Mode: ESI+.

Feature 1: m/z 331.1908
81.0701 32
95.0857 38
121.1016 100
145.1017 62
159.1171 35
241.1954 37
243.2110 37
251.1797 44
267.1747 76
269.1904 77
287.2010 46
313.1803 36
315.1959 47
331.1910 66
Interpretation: Composition C20H27O4+; not identified further. tR 4.1 min.
Fragment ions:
  331.1910 precursor
  313.1803 C20H25O3+
  287.2010 C19H27O2+
  269.1904 C19H25O+
  267.1747 C19H23O+
  251.1797 C19H23+
  243.2110 C18H27+
  241.1954 C18H25+
  159.1171 C12H15+
  145.1017 C11H13+
  95.0857 C7H11+
  81.0701 C6H9+

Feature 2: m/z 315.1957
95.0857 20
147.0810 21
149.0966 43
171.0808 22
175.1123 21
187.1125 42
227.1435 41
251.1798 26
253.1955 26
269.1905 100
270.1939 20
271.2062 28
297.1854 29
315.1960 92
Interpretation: Level 3: related to the [M+H-H2O]+ ion of 7-hydroxy-1,4a-dimethyl-9-oxo-7-propan-2-yl-2,3,4,4b,5,6,10,10a-octahydrophenanthrene-1-carboxylic acid, CC(C)C1(O)C=C2C(=O)CC3C(C)(C(=O)O)CCCC3(C)C2CC1, with -H2 (-2.0157 Da). That gives C20H27O3+. Treat the relationship as a lead only. Possibly an in-source product of scan 1. tR 4.1 min.
Fragment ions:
  315.1960 precursor
  297.1854 C20H25O2+
  271.2062 C19H27O+
  269.1905 C19H25O+
  253.1955 C19H25+
  251.1798 C19H23+
  227.1435 C16H19O+
  187.1125 C13H15O+
  175.1123 C12H15O+
  149.0966 C10H13O+
  147.0810 C10H11O+
  95.0857 C7H11+

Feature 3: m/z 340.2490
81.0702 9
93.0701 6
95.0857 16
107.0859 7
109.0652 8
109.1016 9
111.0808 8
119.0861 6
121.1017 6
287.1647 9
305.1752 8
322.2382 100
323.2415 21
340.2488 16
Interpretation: Ion C19H34NO4+, likely [M+H]+ of C19H33NO4; structure open. tR 4.1 min.
Fragment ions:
  340.2488 precursor
  322.2382 C19H32NO3+
  119.0861 C9H11+
  111.0808 C7H11O+
  109.1016 C8H13+
  109.0652 C7H9O+
  107.0859 C8H11+
  95.0857 C7H11+
  93.0701 C7H9+
  81.0702 C6H9+

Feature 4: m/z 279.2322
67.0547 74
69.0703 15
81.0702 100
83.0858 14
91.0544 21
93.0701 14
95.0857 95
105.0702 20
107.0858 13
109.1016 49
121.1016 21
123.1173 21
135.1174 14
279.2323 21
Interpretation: Composition C18H31O2+; not identified further. tR 4.2 min.
Fragment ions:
  279.2323 precursor
  135.1174 C10H15+
  123.1173 C9H15+
  109.1016 C8H13+
  107.0858 C8H11+
  105.0702 C8H9+
  95.0857 C7H11+
  93.0701 C7H9+
  91.0544 C7H7+
  83.0858 C6H11+
  81.0702 C6H9+
  69.0703 C5H9+
  67.0547 C5H7+

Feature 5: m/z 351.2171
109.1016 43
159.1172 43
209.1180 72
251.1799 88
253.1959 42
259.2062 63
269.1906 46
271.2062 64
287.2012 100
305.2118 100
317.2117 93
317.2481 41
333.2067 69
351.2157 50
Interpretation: Composition C20H31O5+; not identified further. tR 4.2 min.
Fragment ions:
  351.2157 precursor
  333.2067 C20H29O4+
  305.2118 C19H29O3+
  287.2012 C19H27O2+
  271.2062 C19H27O+
  269.1906 C19H25O+
  259.2062 C18H27O+
  253.1959 C19H25+
  251.1799 C19H23+
  209.1180 C12H17O3+
  159.1172 C12H15+
  109.1016 C8H13+

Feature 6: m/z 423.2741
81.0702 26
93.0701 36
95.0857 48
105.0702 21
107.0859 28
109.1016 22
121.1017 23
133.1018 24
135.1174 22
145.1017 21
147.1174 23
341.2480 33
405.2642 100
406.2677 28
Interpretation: Composition C24H39O6+; not identified further. tR 4.2 min.
Fragment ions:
  405.2642 C24H37O5+
  341.2480 C23H33O2+
  147.1174 C11H15+
  145.1017 C11H13+
  135.1174 C10H15+
  109.1016 C8H13+
  107.0859 C8H11+
  105.0702 C8H9+
  95.0857 C7H11+
  93.0701 C7H9+
  81.0702 C6H9+

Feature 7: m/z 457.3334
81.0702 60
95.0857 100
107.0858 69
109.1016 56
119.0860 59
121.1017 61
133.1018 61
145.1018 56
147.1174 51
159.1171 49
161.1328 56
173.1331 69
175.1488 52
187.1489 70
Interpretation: Level 3: related to the [M+H-H2O]+ ion of Asiatic Acid, CC1CCC2(C(=O)O)CCC3(C)C(=CCC4C5(C)CC(O)C(O)C(C)(CO)C5CCC43C)C2C1C, with -CH2 (-14.0157 Da). That gives C29H45O4+. Treat the relationship as a lead only. tR 4.3 min.
Fragment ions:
  187.1489 C14H19+
  175.1488 C13H19+
  173.1331 C13H17+
  161.1328 C12H17+
  159.1171 C12H15+
  147.1174 C11H15+
  145.1018 C11H13+
  119.0860 C9H11+
  109.1016 C8H13+
  107.0858 C8H11+
  95.0857 C7H11+
  81.0702 C6H9+

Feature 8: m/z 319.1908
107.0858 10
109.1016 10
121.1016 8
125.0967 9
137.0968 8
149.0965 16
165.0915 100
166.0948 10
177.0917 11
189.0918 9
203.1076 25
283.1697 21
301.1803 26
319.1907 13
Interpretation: Composition C19H27O4+; not identified further. tR 4.3 min.
Fragment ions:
  319.1907 precursor
  301.1803 C19H25O3+
  283.1697 C19H23O2+
  203.1076 C13H15O2+
  189.0918 C12H13O2+
  177.0917 C11H13O2+
  165.0915 C10H13O2+
  149.0965 C10H13O+
  137.0968 C9H13O+
  125.0967 C8H13O+
  109.1016 C8H13+
  107.0858 C8H11+

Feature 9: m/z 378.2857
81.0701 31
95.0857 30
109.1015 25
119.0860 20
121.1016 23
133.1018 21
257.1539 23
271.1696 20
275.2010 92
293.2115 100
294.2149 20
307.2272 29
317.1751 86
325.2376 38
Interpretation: Ion C19H40NO6+, likely [M+NH4]+ of C19H36O6; structure open. tR 4.3 min.
Fragment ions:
  325.2376 C19H33O4+
  307.2272 C19H31O3+
  293.2115 C18H29O3+
  275.2010 C18H27O2+
  119.0860 C9H11+
  109.1015 C8H13+
  95.0857 C7H11+
  81.0701 C6H9+

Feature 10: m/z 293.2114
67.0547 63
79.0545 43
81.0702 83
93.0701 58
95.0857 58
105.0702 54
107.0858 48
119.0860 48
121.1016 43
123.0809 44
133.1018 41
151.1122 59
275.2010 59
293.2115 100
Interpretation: Composition C18H29O3+; not identified further. tR 4.3 min.
Fragment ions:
  293.2115 precursor
  275.2010 C18H27O2+
  151.1122 C10H15O+
  123.0809 C8H11O+
  119.0860 C9H11+
  107.0858 C8H11+
  105.0702 C8H9+
  95.0857 C7H11+
  93.0701 C7H9+
  81.0702 C6H9+
  79.0545 C6H7+
  67.0547 C5H7+

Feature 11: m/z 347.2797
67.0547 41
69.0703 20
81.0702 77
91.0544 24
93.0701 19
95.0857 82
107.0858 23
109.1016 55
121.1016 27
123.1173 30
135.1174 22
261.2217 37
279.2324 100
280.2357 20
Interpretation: Ion C19H39O5+, likely [M+H]+ of C19H38O5; structure open. Class: Fatty Acyls. tR 4.4 min.
Fragment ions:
  279.2324 C18H31O2+
  261.2217 C18H29O+
  135.1174 C10H15+
  123.1173 C9H15+
  109.1016 C8H13+
  107.0858 C8H11+
  95.0857 C7H11+
  93.0701 C7H9+
  91.0544 C7H7+
  81.0702 C6H9+
  69.0703 C5H9+
  67.0547 C5H7+
Candidates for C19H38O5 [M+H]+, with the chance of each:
  methyl 9,10,18-trihydroxyoctadecanoate, COC(=O)CCCCCCCC(O)C(O)CCCCCCCCO (4%)
  9,18-dihydroxy-10-methoxyoctadecanoic acid, COC(CCCCCCCCO)C(O)CCCCCCCC(=O)O (4%)
  10,18-dihydroxy-9-methoxyoctadecanoic acid, COC(CCCCCCCC(=O)O)C(O)CCCCCCCCO (4%)
  not listed (88%)

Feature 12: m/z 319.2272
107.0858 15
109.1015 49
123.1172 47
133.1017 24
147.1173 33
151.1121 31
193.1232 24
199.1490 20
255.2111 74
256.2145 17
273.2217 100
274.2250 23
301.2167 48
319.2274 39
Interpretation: Composition C20H31O3+; not identified further. Class: Prenol lipids. tR 4.4 min.
Fragment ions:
  319.2274 precursor
  301.2167 C20H29O2+
  273.2217 C19H29O+
  255.2111 C19H27+
  199.1490 C15H19+
  193.1232 C12H17O2+
  151.1121 C10H15O+
  147.1173 C11H15+
  123.1172 C9H15+
  109.1015 C8H13+
  107.0858 C8H11+

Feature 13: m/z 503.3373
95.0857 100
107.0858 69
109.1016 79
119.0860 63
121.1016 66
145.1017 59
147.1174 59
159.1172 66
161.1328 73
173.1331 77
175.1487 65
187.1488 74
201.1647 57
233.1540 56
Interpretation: [M+H]+ of C30H46O6. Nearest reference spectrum ilexgeninA, CC1CCC2(C(=O)O)CCC3(C)C(=CCC4C5(C)CCC(O)C(C)(C(=O)O)C5CCC43C)C2C1(C)O; the fit is partial, so an isomer is as likely. tR 4.4 min.
Fragment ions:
  201.1647 C15H21+
  187.1488 C14H19+
  175.1487 C13H19+
  173.1331 C13H17+
  161.1328 C12H17+
  159.1172 C12H15+
  147.1174 C11H15+
  145.1017 C11H13+
  119.0860 C9H11+
  109.1016 C8H13+
  107.0858 C8H11+
  95.0857 C7H11+

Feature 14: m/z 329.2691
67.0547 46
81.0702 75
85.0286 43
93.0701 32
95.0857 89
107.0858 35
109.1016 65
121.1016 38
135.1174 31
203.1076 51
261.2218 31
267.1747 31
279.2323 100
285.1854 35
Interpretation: Ion C19H37O4+, likely [M+H]+ of C19H36O4; structure open. tR 4.4 min.
Fragment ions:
  279.2323 C18H31O2+
  261.2218 C18H29O+
  135.1174 C10H15+
  109.1016 C8H13+
  107.0858 C8H11+
  95.0857 C7H11+
  93.0701 C7H9+
  85.0286 C4H5O2+
  81.0702 C6H9+
  67.0547 C5H7+

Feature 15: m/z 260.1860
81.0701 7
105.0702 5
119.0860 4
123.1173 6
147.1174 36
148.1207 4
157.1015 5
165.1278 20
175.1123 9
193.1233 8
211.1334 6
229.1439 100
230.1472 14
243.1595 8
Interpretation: Composition C13H26NO4+; not identified further. tR 4.4 min.
Fragment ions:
  243.1595 C13H23O4+
  229.1439 C12H21O4+
  211.1334 C12H19O3+
  193.1233 C12H17O2+
  175.1123 C12H15O+
  165.1278 C11H17O+
  157.1015 C12H13+
  147.1174 C11H15+
  123.1173 C9H15+
  119.0860 C9H11+
  105.0702 C8H9+
  81.0701 C6H9+

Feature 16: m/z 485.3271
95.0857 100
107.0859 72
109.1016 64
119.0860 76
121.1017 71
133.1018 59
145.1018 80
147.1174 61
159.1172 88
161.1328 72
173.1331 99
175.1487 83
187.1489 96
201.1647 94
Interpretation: Level 3: related to the [M+H-H2O]+ ion of Asiatic Acid, CC1CCC2(C(=O)O)CCC3(C)C(=CCC4C5(C)CC(O)C(O)C(C)(CO)C5CCC43C)C2C1C, with +O -H2 (+13.9793 Da). That gives C30H45O5+. Likely change: CH2 oxidized to a carbonyl. Treat the relationship as a lead only. tR 4.4 min.
Fragment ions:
  201.1647 C15H21+
  187.1489 C14H19+
  175.1487 C13H19+
  173.1331 C13H17+
  161.1328 C12H17+
  159.1172 C12H15+
  147.1174 C11H15+
  145.1018 C11H13+
  119.0860 C9H11+
  109.1016 C8H13+
  107.0859 C8H11+
  95.0857 C7H11+

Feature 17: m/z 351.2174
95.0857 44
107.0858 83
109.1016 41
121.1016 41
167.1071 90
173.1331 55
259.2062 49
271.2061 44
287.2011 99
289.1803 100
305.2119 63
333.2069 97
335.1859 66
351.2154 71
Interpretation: Not annotated. tR 4.4 min.

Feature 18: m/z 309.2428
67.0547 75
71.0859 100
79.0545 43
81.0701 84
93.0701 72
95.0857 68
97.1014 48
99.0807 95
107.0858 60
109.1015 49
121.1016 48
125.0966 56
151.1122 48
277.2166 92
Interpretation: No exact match. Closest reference: FA 18:3;O ([M+H]+ 295.2268), shifted by +14.0157 (+CH2). So [M+H]+ of C19H32O3. Most simply one more CH2 (methylated form or homolog), position undetermined. The formula is firmer than the structure. tR 4.4 min.
Fragment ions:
  277.2166 C18H29O2+
  151.1122 C10H15O+
  125.0966 C8H13O+
  109.1015 C8H13+
  107.0858 C8H11+
  99.0807 C6H11O+
  97.1014 C7H13+
  95.0857 C7H11+
  93.0701 C7H9+
  81.0701 C6H9+
  79.0545 C6H7+
  71.0859 C5H11+
  67.0547 C5H7+

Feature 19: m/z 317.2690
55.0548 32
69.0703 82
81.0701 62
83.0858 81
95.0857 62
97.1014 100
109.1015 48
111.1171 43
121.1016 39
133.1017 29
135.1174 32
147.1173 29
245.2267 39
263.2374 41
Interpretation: Ion C18H37O4+, likely [M+H]+ of C18H36O4; structure open. tR 4.4 min.
Fragment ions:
  263.2374 C18H31O+
  245.2267 C18H29+
  147.1173 C11H15+
  135.1174 C10H15+
  111.1171 C8H15+
  109.1015 C8H13+
  97.1014 C7H13+
  95.0857 C7H11+
  83.0858 C6H11+
  81.0701 C6H9+
  69.0703 C5H9+
  55.0548 C4H7+

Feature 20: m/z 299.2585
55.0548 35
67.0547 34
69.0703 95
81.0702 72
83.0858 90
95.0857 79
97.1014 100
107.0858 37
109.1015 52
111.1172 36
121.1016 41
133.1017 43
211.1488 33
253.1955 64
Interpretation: Composition C18H35O3+; not identified further. tR 4.5 min.
Fragment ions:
  111.1172 C8H15+
  109.1015 C8H13+
  107.0858 C8H11+
  97.1014 C7H13+
  95.0857 C7H11+
  83.0858 C6H11+
  81.0702 C6H9+
  69.0703 C5H9+
  67.0547 C5H7+
  55.0548 C4H7+

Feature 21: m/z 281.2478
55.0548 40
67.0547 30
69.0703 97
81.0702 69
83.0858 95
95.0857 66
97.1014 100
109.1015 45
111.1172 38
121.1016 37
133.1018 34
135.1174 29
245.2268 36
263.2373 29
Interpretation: Composition C18H33O2+; not identified further. Class: Fatty Acyls. tR 4.5 min.
Fragment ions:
  263.2373 C18H31O+
  245.2268 C18H29+
  135.1174 C10H15+
  111.1172 C8H15+
  109.1015 C8H13+
  97.1014 C7H13+
  95.0857 C7H11+
  83.0858 C6H11+
  81.0702 C6H9+
  69.0703 C5H9+
  67.0547 C5H7+
  55.0548 C4H7+

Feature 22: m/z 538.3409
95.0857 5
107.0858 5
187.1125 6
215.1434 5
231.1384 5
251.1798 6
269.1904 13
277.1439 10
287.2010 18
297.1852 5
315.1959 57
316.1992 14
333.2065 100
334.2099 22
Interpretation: No confident match or formula. tR 4.5 min.

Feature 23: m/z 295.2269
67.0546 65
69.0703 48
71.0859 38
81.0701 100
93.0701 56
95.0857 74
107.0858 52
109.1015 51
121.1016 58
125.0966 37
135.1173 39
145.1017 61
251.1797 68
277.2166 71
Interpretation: Composition C18H31O3+; not identified further. tR 4.5 min.
Fragment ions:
  277.2166 C18H29O2+
  145.1017 C11H13+
  135.1173 C10H15+
  125.0966 C8H13O+
  109.1015 C8H13+
  107.0858 C8H11+
  95.0857 C7H11+
  93.0701 C7H9+
  81.0701 C6H9+
  71.0859 C5H11+
  69.0703 C5H9+
  67.0546 C5H7+

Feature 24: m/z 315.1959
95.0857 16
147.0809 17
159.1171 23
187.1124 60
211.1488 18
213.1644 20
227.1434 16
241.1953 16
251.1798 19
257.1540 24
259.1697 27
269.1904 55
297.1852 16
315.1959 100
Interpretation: Composition C20H27O3+; not identified further. May be an in-source fragment. tR 4.5 min.
Fragment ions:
  315.1959 precursor
  297.1852 C20H25O2+
  269.1904 C19H25O+
  259.1697 C17H23O2+
  257.1540 C17H21O2+
  251.1798 C19H23+
  241.1953 C18H25+
  227.1434 C16H19O+
  213.1644 C16H21+
  211.1488 C16H19+
  187.1124 C13H15O+
  159.1171 C12H15+
  147.0809 C10H11O+
  95.0857 C7H11+

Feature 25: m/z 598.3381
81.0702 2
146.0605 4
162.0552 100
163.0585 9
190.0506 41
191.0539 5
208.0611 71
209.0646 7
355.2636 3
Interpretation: Unknown. tR 4.5 min.

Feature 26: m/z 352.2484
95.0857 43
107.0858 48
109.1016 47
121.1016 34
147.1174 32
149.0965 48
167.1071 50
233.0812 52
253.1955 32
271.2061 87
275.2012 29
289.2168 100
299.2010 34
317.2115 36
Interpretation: Ion C20H34NO4+, likely [M+NH4]+ of C20H30O4; structure open. tR 4.5 min.
Fragment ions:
  317.2115 C20H29O3+
  299.2010 C20H27O2+
  289.2168 C19H29O2+
  275.2012 C18H27O2+
  271.2061 C19H27O+
  253.1955 C19H25+
  167.1071 C10H15O2+
  149.0965 C10H13O+
  147.1174 C11H15+
  109.1016 C8H13+
  107.0858 C8H11+
  95.0857 C7H11+
Candidates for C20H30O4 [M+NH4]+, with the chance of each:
  Agathic acid, C=C1CCC2C(C)(C(=O)O)CCCC2(C)C1CCC(C)=CC(=O)O (8%)
  CC1(C(=O)O)CCCC2(C)C3CCC4CC3(CCC12)CC4C(=O)O (7%)
  CC1(CC(=O)O)C=C2CCC3C(C)(C(=O)O)CCCC3(C)C2CC1 (3%)
  CC12CCC3C(CCC4C(C)(C(=O)O)CCCC34C)(C1)OC(=O)C2 (3%)
  not listed (79%)

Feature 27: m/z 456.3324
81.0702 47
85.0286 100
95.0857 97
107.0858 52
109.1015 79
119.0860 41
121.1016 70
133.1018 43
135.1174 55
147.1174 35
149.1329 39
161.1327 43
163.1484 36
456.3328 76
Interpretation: acylcarnitine; CAR 18:2;O2; C25H45NO6; [M+H]+. tR 4.5 min.
Fragment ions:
  456.3328 precursor
  163.1484 C12H19+
  161.1327 C12H17+
  149.1329 C11H17+
  147.1174 C11H15+
  135.1174 C10H15+
  119.0860 C9H11+
  109.1015 C8H13+
  107.0858 C8H11+
  95.0857 C7H11+
  85.0286 C4H5O2+
  81.0702 C6H9+

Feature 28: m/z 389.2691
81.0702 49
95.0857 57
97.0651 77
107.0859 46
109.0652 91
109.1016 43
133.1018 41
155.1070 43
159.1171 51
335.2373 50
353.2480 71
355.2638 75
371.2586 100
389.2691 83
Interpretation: Composition C24H37O4+; not identified further. tR 4.5 min.
Fragment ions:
  389.2691 precursor
  371.2586 C24H35O3+
  353.2480 C24H33O2+
  335.2373 C24H31O+
  159.1171 C12H15+
  155.1070 C9H15O2+
  109.1016 C8H13+
  109.0652 C7H9O+
  107.0859 C8H11+
  97.0651 C6H9O+
  95.0857 C7H11+
  81.0702 C6H9+
Candidates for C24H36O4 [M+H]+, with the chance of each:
  12beta-Hydroxy-3-oxochol-4-en-24-oic Acid, CC(CCC(=O)O)C1CCC2C3CCC4=CC(=O)CCC4(C)C3CC(O)C12C (30%)
  7alpha-hydroxy-3-oxochol-4-en-24-oate, CC(CCC(=O)O)C1CCC2C3C(O)CC4=CC(=O)CCC4(C)C3CCC12C (8%)
  CC(CCC(=O)O)C1CCC2C3CCC4=CC(=O)CCC4(C)C3(O)CCC12C (6%)
  6beta-Hydroxy-3-oxochol-4-en-24-oic Acid, CC(CCC(=O)O)C1CCC2C3CC(O)C4=CC(=O)CCC4(C)C3CCC12C (6%)
  3beta-Hydroxy-19-oxochol-5-en-24-oic Acid, CC(CCC(=O)O)C1CCC2C3CC=C4CC(O)CCC4(C=O)C3CCC12C (5%)
  not listed (45%)

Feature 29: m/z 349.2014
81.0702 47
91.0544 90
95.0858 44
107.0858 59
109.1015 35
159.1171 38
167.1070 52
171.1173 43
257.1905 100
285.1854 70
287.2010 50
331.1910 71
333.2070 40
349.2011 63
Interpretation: Composition C20H29O5+; not identified further. tR 4.6 min.
Fragment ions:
  349.2011 precursor
  331.1910 C20H27O4+
  287.2010 C19H27O2+
  285.1854 C19H25O2+
  257.1905 C18H25O+
  171.1173 C13H15+
  167.1070 C10H15O2+
  159.1171 C12H15+
  109.1015 C8H13+
  107.0858 C8H11+
  95.0858 C7H11+
  91.0544 C7H7+
  81.0702 C6H9+

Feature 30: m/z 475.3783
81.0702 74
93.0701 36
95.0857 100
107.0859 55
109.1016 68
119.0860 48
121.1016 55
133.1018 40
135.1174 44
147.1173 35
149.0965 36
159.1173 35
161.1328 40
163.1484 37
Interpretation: Composition C30H51O4+; not identified further. tR 4.6 min.
Fragment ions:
  163.1484 C12H19+
  161.1328 C12H17+
  159.1173 C12H15+
  149.0965 C10H13O+
  147.1173 C11H15+
  135.1174 C10H15+
  119.0860 C9H11+
  109.1016 C8H13+
  107.0859 C8H11+
  95.0857 C7H11+
  93.0701 C7H9+
  81.0702 C6H9+

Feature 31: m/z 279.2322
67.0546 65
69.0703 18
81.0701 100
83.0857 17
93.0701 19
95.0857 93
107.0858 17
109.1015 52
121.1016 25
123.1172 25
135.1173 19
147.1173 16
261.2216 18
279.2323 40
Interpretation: Composition C18H31O2+; not identified further. May be an in-source fragment. tR 4.6 min.
Fragment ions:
  279.2323 precursor
  261.2216 C18H29O+
  147.1173 C11H15+
  135.1173 C10H15+
  123.1172 C9H15+
  109.1015 C8H13+
  107.0858 C8H11+
  95.0857 C7H11+
  93.0701 C7H9+
  83.0857 C6H11+
  81.0701 C6H9+
  69.0703 C5H9+
  67.0546 C5H7+

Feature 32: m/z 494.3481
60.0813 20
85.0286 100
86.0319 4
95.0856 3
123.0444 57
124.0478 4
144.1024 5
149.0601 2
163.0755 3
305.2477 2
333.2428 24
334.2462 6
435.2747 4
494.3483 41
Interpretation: [M+H]+ of CAR 21:4;O2, C28H47NO6 (rule-based lipid annotation). tR 4.6 min.
Fragment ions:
  494.3483 precursor
  435.2747 C25H39O6+
  333.2428 C21H33O3+
  144.1024 C7H14NO2+
  123.0444 C7H7O2+
  85.0286 C4H5O2+
  60.0813 C3H10N+

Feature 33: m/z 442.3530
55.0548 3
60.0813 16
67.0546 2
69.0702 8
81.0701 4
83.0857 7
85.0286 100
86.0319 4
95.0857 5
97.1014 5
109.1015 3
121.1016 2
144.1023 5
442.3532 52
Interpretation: Fragments are those of a acylcarnitine. Mass fits CAR 18:1;O, C25H47NO5, as [M+H]+. tR 4.6 min.
Fragment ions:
  442.3532 precursor
  144.1023 C7H14NO2+
  97.1014 C7H13+
  95.0857 C7H11+
  85.0286 C4H5O2+
  83.0857 C6H11+
  81.0701 C6H9+
  69.0702 C5H9+
  60.0813 C3H10N+

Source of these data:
Species: Mus musculus
Acquired on: Q-Exactive
Study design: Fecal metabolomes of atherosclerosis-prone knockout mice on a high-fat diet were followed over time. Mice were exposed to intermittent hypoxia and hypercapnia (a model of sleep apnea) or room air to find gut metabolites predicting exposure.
Material: feces
Project: assorted dataset
Tags: hypoxia atherosclerosis sleep apnea
